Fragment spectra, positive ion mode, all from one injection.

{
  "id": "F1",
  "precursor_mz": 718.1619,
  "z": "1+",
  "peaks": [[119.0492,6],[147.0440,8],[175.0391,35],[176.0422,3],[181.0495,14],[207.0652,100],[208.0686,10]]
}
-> No annotation. Eluted at 97 s.

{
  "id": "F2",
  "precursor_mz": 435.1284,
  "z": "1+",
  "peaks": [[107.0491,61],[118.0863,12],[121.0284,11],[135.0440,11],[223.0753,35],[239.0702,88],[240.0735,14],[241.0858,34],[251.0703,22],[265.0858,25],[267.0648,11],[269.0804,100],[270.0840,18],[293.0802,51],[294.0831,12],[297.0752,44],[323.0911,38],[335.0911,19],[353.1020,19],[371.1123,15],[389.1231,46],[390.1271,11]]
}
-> Fragment formulas: 293.0802 C18H13O4+, 269.0804 C16H13O4+, 239.0702 C15H11O3+, 107.0491 C7H7O+. Likely formula C21H22O10 ([M+H]+, ion C21H23O10+). (p = 0.96). Eluted at 98 s.
Candidates for C21H22O10 [M+H]+, with the chance of each: O=C1c2ccc(O)c(C3OC(CO)C(O)C(O)C3O)c2OC1(O)Cc1ccc(O)cc1 (0.24) | other (0.76)

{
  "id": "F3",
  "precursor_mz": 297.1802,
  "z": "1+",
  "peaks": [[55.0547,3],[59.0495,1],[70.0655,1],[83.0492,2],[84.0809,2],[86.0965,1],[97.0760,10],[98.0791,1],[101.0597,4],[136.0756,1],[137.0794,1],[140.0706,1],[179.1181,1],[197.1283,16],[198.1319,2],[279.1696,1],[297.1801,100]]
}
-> Main product ions: 197.1283 C10H17N2O2+, 101.0597 C5H9O2+, 97.0760 C5H9N2+, 55.0547 C4H7+. Best ion formula, uncertain: C15H25N2O4+. (p = 0.81). Eluted at 101 s.

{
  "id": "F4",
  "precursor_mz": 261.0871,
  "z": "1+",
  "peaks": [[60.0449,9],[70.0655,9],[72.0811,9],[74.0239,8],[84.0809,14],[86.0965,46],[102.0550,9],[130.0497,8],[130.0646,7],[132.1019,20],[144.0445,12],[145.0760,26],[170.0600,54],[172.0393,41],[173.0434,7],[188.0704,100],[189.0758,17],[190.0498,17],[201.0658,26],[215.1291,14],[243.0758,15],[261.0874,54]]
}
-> The ion is C13H13N2O4+. (p = 0.94). Eluted at 102 s.

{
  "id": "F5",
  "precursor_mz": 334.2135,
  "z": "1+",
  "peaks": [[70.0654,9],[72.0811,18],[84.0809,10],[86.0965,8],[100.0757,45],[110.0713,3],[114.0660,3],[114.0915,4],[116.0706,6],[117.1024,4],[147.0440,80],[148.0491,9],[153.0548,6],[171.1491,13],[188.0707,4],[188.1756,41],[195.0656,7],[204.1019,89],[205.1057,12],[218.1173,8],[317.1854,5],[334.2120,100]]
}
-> Fragment formulas: 204.1019 C12H14NO2+, 147.0440 C9H7O2+, 100.0757 C5H10NO+. Likely formula C18H27N3O3 ([M+H]+, ion C18H28N3O3+). Class: Cinnamic acids and derivatives. (p = 0.95). Eluted at 102 s.
Candidates for C18H27N3O3 [M+H]+, with the chance of each: CC(=O)NCCCNCCCCNC(=O)C=Cc1ccc(O)cc1 (in silico) (0.19) | other (0.81)

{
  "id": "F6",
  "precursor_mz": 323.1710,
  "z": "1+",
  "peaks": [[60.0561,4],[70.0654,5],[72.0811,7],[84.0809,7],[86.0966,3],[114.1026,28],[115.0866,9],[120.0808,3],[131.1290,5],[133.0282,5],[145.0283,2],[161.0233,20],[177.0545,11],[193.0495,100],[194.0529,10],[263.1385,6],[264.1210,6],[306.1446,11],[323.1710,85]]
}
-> Peaks explained: 306.1446 C15H20N3O4+, 193.0495 C10H9O4+, 177.0545 C10H9O3+, 161.0233 C9H5O3+, 115.0866 C5H11N2O+, 114.1026 C5H12N3+. Likely formula C15H22N4O4 ([M+H]+, ion C15H23N4O4+). Class: Cinnamic acids and derivatives. (p = 0.98). Eluted at 103 s.

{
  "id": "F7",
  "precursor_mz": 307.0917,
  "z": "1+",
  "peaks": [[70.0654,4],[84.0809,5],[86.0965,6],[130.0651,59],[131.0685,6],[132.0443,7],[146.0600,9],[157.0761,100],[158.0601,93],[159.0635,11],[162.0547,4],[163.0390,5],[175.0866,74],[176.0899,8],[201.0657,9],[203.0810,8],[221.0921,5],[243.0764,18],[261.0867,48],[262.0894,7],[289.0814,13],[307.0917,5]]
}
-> Likely formula C14H14N2O6 ([M+H]+, ion C14H15N2O6+). (p = 0.97). Eluted at 103 s.

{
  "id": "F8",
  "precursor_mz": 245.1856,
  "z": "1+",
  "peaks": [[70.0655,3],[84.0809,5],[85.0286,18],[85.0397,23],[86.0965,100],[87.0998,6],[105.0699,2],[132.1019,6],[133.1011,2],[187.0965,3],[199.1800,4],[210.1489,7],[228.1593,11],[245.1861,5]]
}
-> Likely formula C12H24N2O3 ([M+H]+, ion C12H25N2O3+). Class: Carboxylic acids and derivatives. (p = 0.95). Eluted at 104 s.
Candidates for C12H24N2O3 [M+H]+, with the chance of each: H-Leu-Ile-OH, CCC(C)C(NC(=O)C(N)CC(C)C)C(=O)O (0.07) | Leucylleucine, CC(C)CC(N)C(=O)NC(CC(C)C)C(=O)O (0.05) | other (0.88)

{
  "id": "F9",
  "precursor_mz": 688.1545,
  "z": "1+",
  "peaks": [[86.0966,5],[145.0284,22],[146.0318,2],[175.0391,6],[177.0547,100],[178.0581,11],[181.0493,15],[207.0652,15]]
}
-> No confident match or formula. Eluted at 106 s.

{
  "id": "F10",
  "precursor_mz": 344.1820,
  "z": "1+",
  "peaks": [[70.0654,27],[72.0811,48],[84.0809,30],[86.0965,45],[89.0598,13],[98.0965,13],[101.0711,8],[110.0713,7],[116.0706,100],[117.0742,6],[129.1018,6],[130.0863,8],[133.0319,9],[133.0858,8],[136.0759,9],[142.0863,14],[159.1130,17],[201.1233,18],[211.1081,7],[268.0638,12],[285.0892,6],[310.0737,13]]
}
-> Main product ions: 116.0706 C5H10NO2+, 72.0811 C4H10N+. Likely formula C15H25N3O6 ([M+H]+, ion C15H26N3O6+). Class: Carboxylic acids and derivatives. (p = 0.94). Eluted at 107 s.
Candidates for C15H25N3O6 [M+H]+, with the chance of each: Asp-Ile-Pro, CCC(C)C(NC(=O)C(N)CC(=O)O)C(=O)N1CCCC1C(=O)O (0.06) | Asp-Leu-Pro, CC(C)CC(NC(=O)C(N)CC(=O)O)C(=O)N1CCCC1C(=O)O (0.04) | other (0.90)

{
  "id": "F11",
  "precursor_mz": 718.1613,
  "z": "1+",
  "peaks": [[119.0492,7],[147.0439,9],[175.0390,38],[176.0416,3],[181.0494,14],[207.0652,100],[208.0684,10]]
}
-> Not annotated. Eluted at 108 s.

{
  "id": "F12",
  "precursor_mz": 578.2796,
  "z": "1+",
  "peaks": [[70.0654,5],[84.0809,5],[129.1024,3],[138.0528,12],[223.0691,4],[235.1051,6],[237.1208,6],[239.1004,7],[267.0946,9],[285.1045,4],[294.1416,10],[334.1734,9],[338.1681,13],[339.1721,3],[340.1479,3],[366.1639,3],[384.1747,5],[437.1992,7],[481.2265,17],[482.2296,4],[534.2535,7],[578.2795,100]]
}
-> Peaks explained: 437.1992 C18H30N4NaO7+, 239.1004 C9H16N2NaO4+, 138.0528 C5H9NNaO2+. Likely formula C25H41N5O9 ([M+Na]+, ion C25H41N5NaO9+). (p = 0.94). Eluted at 109 s.

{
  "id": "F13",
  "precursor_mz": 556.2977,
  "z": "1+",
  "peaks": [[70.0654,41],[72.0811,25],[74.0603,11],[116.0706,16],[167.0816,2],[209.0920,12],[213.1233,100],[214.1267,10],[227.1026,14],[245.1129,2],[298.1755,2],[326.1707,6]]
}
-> Likely formula C25H41N5O9 ([M+H]+, ion C25H42N5O9+). Class: Polypeptides. (p = 0.99). Eluted at 109 s.
Candidates for C25H41N5O9 [M+H]+, with the chance of each: CC(=O)NC(C(=O)NC(C(=O)NC(C(=O)N1CCCC1C(=O)N1CCCC1C(=O)O)C(C)C)C(C)O)C(C)O (in silico) (0.20) | other (0.80)

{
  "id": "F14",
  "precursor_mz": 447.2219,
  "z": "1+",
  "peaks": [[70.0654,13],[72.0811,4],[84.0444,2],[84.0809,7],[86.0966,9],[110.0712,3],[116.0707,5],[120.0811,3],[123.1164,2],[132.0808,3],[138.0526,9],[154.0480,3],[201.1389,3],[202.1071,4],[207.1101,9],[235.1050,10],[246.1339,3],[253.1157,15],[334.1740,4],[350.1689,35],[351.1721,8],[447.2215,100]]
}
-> Fragment formulas: 350.1689 C15H25N3NaO5+, 86.0966 C5H12N+, 70.0654 C4H8N+. Likely formula C20H32N4O6 ([M+Na]+, ion C20H32N4NaO6+). (p = 0.92). Eluted at 110 s.
Candidates for C20H32N4O6 [M+Na]+, with the chance of each: CC(=O)NC(C)C(=O)NC(C(=O)N1CCCC1C(=O)N1CCCC1C(=O)O)C(C)C (in silico) (0.11) | other (0.89)

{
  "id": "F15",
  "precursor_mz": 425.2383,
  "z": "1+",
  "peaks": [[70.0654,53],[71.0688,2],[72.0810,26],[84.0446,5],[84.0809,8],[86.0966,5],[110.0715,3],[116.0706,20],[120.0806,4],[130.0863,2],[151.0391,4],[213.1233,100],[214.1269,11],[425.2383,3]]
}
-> The ion is C20H33N4O6+. Class: Polypeptides. (p = 0.99). Eluted at 111 s.

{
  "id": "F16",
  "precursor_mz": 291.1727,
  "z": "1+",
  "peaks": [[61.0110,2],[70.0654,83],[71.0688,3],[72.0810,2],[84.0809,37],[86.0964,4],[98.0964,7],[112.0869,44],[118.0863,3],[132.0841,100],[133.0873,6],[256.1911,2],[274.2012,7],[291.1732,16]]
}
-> Likely formula C13H26N2O3S ([M+H]+, ion C13H27N2O3S+). Class: Carboxylic acids and derivatives. (p = 0.96). Eluted at 112 s.

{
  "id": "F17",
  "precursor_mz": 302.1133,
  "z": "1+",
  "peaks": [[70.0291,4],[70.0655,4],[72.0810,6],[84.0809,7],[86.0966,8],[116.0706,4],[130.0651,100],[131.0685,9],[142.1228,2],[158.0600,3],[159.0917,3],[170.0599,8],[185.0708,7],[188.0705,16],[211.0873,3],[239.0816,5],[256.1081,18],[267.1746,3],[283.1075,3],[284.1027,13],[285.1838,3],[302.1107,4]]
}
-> Fragments: 284.1027 C15H14N3O3+, 256.1081 C14H14N3O2+, 188.0705 C11H10NO2+, 130.0651 C9H8N+. Best formula C15H15N3O4 as [M+H]+; not identified further. Eluted at 114 s.

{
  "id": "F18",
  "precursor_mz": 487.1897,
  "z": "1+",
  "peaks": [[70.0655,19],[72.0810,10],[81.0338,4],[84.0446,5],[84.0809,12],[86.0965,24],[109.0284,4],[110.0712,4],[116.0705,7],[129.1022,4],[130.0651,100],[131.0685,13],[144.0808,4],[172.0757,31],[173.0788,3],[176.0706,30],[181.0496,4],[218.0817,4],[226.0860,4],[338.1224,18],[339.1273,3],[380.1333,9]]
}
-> Likely formula C21H27NO11 ([M+NH4]+, ion C21H31N2O11+). (p = 0.99). Eluted at 115 s.

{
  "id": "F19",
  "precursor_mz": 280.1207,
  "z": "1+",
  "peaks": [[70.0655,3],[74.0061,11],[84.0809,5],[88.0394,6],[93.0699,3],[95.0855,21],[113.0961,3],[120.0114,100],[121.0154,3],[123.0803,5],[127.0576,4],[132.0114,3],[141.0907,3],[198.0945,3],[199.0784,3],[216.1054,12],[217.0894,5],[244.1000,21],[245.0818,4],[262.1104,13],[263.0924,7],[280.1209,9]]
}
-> Likely formula C11H21NO5S ([M+H]+, ion C11H22NO5S+). Class: Carboxylic acids and derivatives. (p = 0.99). Eluted at 116 s.
Candidates for C11H21NO5S [M+H]+, with the chance of each: CCCCCC(O)C(SCC(N)C(=O)O)C(=O)O (in silico) (0.15) | other (0.85)

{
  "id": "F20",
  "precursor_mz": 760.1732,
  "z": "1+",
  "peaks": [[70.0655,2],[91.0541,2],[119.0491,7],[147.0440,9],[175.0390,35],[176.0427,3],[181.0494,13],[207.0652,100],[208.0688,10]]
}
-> Unassigned. Eluted at 117 s.

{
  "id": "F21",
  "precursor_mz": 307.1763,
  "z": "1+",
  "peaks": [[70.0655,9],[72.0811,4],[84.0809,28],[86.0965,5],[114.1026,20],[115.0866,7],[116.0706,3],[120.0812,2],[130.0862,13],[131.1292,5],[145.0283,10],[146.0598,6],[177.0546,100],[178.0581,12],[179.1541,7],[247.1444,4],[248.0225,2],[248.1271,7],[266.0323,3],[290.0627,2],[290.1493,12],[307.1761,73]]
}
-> Feruloyl agmatine, COc1cc(C=CC(=O)NCCCCNC(=N)N)ccc1O or a close isomer (C15H22N4O3, [M+H]+). Class: Cinnamic acids and derivatives. (p = 0.91). Eluted at 118 s.
Candidates for C15H22N4O3 [M+H]+, with the chance of each: Feruloyl agmatine, COc1cc(C=CC(=O)NCCCCNC(=N)N)ccc1O (0.44) | other (0.56)

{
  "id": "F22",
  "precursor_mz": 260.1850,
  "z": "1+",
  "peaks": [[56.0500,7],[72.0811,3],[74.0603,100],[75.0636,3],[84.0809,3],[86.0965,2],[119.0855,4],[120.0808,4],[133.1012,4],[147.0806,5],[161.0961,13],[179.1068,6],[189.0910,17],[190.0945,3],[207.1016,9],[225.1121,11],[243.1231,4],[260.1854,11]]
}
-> The ion is C13H26NO4+. (p = 0.97). Eluted at 119 s.

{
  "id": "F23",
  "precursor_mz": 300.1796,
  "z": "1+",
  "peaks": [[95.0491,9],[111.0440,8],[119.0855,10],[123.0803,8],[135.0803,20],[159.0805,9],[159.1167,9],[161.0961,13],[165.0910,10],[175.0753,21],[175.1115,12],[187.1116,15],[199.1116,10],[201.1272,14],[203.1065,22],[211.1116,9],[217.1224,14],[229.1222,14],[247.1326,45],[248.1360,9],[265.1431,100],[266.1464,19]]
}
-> Likely formula C15H22O5 ([M+NH4]+, ion C15H26NO5+). (p = 0.99). Eluted at 120 s.

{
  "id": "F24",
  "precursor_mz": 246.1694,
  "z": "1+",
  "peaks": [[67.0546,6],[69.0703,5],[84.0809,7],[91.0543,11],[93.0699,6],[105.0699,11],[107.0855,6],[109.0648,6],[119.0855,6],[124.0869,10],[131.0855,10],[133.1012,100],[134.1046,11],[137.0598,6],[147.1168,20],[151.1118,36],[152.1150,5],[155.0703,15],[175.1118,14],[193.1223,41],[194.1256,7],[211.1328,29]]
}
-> Likely formula C12H20O4 ([M+NH4]+, ion C12H24NO4+). (p = 0.99). Eluted at 123 s.
Candidates for C12H20O4 [M+NH4]+, with the chance of each: 11-hydroxy-9,10-dihydrojasmonic acid, CC(O)CCCC1C(=O)CCC1CC(=O)O (0.19) | 12-hydroxy-9,10-dihydrojasmonic acid, O=C(O)CC1CCC(=O)C1CCCCCO (0.03) | other (0.78)

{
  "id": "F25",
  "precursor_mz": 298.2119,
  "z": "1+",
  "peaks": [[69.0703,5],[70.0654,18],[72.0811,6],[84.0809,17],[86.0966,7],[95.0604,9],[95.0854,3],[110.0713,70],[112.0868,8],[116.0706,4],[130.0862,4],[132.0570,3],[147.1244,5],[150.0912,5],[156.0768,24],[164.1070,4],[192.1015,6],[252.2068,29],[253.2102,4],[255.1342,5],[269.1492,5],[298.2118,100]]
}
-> Assigned ions: 252.2068 C14H26N3O+, 110.0713 C5H8N3+. The ion is C15H28N3O3+. (p = 0.99). Eluted at 124 s.

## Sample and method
Source: Mus musculus
Acquired on: Q Exactive
Preparation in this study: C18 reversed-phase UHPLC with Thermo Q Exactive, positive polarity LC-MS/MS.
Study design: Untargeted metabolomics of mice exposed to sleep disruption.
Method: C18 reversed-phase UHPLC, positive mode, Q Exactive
Strain: C57BL/6N
Treatment: sleep disruption (group not specified)
Title: ONR MouseStudy
Tags: Sleep disruption
